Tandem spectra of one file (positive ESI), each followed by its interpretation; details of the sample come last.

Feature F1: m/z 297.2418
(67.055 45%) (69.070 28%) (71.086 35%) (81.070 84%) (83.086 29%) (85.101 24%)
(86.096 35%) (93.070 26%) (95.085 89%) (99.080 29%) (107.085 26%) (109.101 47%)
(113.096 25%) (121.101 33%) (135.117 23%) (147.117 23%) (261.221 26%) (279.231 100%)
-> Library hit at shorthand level: FA 18:1;O2 | C18H34O4 | [M+H-H2O]+. tR 5.5 min.
Peaks:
  m/z 67.055 C5H7+
  m/z 69.070 C5H9+
  m/z 71.086 C5H11+
  m/z 81.070 C6H9+
  m/z 83.086 C6H11+
  m/z 85.101 C6H13+
  m/z 93.070 C7H9+
  m/z 95.085 C7H11+
  m/z 99.080 C6H11O+ (C12H22O2 lost)
  m/z 107.085 C8H11+ (C10H22O3 lost)
  m/z 109.101 C8H13+ (C10H20O3 lost)
  m/z 113.096 C7H13O+ (C11H20O2 lost)
  m/z 121.101 C9H13+ (C9H20O3 lost)
  m/z 135.117 C10H15+ (C8H18O3 lost)
  m/z 147.117 C11H15+ (C7H18O3 lost)
  m/z 261.221 C18H29O+ (2 H2O lost)
  m/z 279.231 C18H31O2+ (H2O lost)

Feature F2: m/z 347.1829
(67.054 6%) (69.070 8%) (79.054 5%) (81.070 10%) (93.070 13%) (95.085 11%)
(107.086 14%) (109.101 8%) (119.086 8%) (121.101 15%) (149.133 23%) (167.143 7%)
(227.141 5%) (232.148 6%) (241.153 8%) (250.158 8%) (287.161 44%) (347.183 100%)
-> Ion C18H28NaO5+, likely [M+Na]+ of C18H28O5; structure open. tR 5.5 min.
Peaks:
  m/z 67.054 C5H7+
  m/z 69.070 C5H9+
  m/z 79.054 C6H7+
  m/z 81.070 C6H9+
  m/z 93.070 C7H9+
  m/z 95.085 C7H11+
  m/z 107.086 C8H11+
  m/z 109.101 C8H13+
  m/z 119.086 C9H11+
  m/z 121.101 C9H13+
  m/z 149.133 C11H17+ (C7H11NaO5 lost)
  m/z 167.143 C11H19O+ (C7H9NaO4 lost)
  m/z 227.141 C14H20NaO+ (C4H8O4 lost)
  m/z 287.161 C16H24NaO3+ (C2H4O2 lost)
  m/z 347.183 precursor

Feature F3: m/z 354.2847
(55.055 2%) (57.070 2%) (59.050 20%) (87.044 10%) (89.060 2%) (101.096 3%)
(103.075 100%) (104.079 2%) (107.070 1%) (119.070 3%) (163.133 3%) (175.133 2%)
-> Ion C17H40NO6+, likely [M+NH4]+ of C17H36O6; structure open. tR 5.6 min.
Candidates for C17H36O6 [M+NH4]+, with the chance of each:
  CCCCOCCOCCOCOCCOCCOCCCC 0.25
  none of these 0.75
Peaks:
  m/z 59.050 C3H7O+
  m/z 87.044 C4H7O2+
  m/z 103.075 C5H11O2+

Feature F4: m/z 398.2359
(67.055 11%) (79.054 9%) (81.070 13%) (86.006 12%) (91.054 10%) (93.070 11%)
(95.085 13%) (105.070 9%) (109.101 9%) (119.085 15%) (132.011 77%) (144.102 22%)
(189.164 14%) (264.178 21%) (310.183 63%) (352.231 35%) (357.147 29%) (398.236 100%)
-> Tentative composition C21H36NO4S+. tR 5.6 min.
Peaks:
  m/z 67.055 C5H7+
  m/z 79.054 C6H7+
  m/z 81.070 C6H9+
  m/z 86.006 C3H4NS+
  m/z 91.054 C7H7+
  m/z 93.070 C7H9+
  m/z 95.085 C7H11+
  m/z 105.070 C8H9+
  m/z 109.101 C8H13+
  m/z 119.085 C9H11+
  m/z 132.011 C4H6NO2S+
  m/z 144.102 C7H14NO2+
  m/z 189.164 C14H21+
  m/z 264.178 C16H26NS+ (C5H10O4 lost)
  m/z 310.183 C17H28NO2S+ (C4H8O2 lost)
  m/z 352.231 C20H34NO2S+ (CH2O2 lost)
  m/z 398.236 precursor

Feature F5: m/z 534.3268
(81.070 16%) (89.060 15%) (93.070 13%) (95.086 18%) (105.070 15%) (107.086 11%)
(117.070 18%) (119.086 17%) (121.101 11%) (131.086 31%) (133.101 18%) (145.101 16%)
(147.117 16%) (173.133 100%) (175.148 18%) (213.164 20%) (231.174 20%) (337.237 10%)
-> Ion C26H48NO10+, likely [M+NH4]+ of C26H44O10; structure open. tR 5.7 min.
Peaks:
  m/z 81.070 C6H9+
  m/z 89.060 C4H9O2+
  m/z 93.070 C7H9+
  m/z 95.086 C7H11+
  m/z 105.070 C8H9+
  m/z 107.086 C8H11+
  m/z 117.070 C9H9+
  m/z 119.086 C9H11+
  m/z 121.101 C9H13+
  m/z 131.086 C10H11+
  m/z 145.101 C11H13+
  m/z 147.117 C11H15+
  m/z 173.133 C13H17+
  m/z 175.148 C13H19+
  m/z 213.164 C16H21+
  m/z 231.174 C16H23O+
  m/z 337.237 C20H33O4+ (C6H15NO6 lost)

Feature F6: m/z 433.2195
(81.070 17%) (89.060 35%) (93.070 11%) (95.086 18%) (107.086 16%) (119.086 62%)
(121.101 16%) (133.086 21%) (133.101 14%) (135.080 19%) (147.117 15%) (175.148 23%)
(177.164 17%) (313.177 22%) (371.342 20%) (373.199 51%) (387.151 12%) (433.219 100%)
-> Ion C22H34NaO7+, likely [M+Na]+ of C22H34O7; structure open. tR 5.7 min.
Peaks:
  m/z 81.070 C6H9+
  m/z 89.060 C4H9O2+
  m/z 93.070 C7H9+
  m/z 95.086 C7H11+
  m/z 107.086 C8H11+
  m/z 119.086 C9H11+
  m/z 121.101 C9H13+
  m/z 135.080 C9H11O+
  m/z 147.117 C11H15+
  m/z 175.148 C13H19+
  m/z 177.164 C13H21+
  m/z 313.177 C18H26NaO3+ (C4H8O4 lost)
  m/z 373.199 C20H30NaO5+ (C2H4O2 lost)
  m/z 433.219 precursor

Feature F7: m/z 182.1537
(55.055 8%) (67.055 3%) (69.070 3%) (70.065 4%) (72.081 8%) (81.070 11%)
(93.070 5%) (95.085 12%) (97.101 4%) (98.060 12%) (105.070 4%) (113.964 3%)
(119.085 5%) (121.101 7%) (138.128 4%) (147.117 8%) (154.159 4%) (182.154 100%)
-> The ion is C11H20NO+. tR 5.7 min.
Peaks:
  m/z 55.055 C4H7+ (C7H13NO lost)
  m/z 67.055 C5H7+ (C6H13NO lost)
  m/z 69.070 C5H9+ (C6H11NO lost)
  m/z 70.065 C4H8N+ (C7H12O lost)
  m/z 72.081 C4H10N+ (C7H10O lost)
  m/z 81.070 C6H9+ (C5H11NO lost)
  m/z 93.070 C7H9+ (C4H11NO lost)
  m/z 95.085 C7H11+ (C4H9NO lost)
  m/z 97.101 C7H13+ (C4H7NO lost)
  m/z 98.060 C5H8NO+ (C6H12 lost)
  m/z 105.070 C8H9+ (C3H11NO lost)
  m/z 119.085 C9H11+ (C2H9NO lost)
  m/z 121.101 C9H13+ (C2H7NO lost)
  m/z 138.128 C9H16N+ (C2H4O lost)
  m/z 147.117 C11H15+ (H2O + NH3 lost)
  m/z 154.159 C10H20N+ (CO lost)
  m/z 182.154 precursor

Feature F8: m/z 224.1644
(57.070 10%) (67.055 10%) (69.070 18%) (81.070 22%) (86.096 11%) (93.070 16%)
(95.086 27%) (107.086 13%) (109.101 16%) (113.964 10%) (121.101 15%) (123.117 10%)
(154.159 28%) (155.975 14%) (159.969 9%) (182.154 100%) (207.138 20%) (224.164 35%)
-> The ion is C13H22NO2+. tR 5.8 min.
Peaks:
  m/z 57.070 C4H9+ (C9H13NO2 lost)
  m/z 67.055 C5H7+ (C8H15NO2 lost)
  m/z 69.070 C5H9+ (C8H13NO2 lost)
  m/z 81.070 C6H9+ (C7H13NO2 lost)
  m/z 86.096 C5H12N+ (C8H10O2 lost)
  m/z 93.070 C7H9+ (C6H13NO2 lost)
  m/z 95.086 C7H11+ (C6H11NO2 lost)
  m/z 107.086 C8H11+ (C5H11NO2 lost)
  m/z 109.101 C8H13+ (C5H9NO2 lost)
  m/z 121.101 C9H13+ (C4H9NO2 lost)
  m/z 123.117 C9H15+ (C4H7NO2 lost)
  m/z 154.159 C10H20N+ (C3H2O2 lost)
  m/z 182.154 C11H20NO+ (C2H2O lost)
  m/z 207.138 C13H19O2+ (NH3 lost)
  m/z 224.164 precursor

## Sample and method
Organism: Homo sapiens
Instrument: Q Exactive
Study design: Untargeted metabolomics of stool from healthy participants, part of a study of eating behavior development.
Extract: ethanol-water (9:1)
Clinical group: healthy
Material: stool
Method: C18 RP-UHPLC, Q Exactive, positive mode
Data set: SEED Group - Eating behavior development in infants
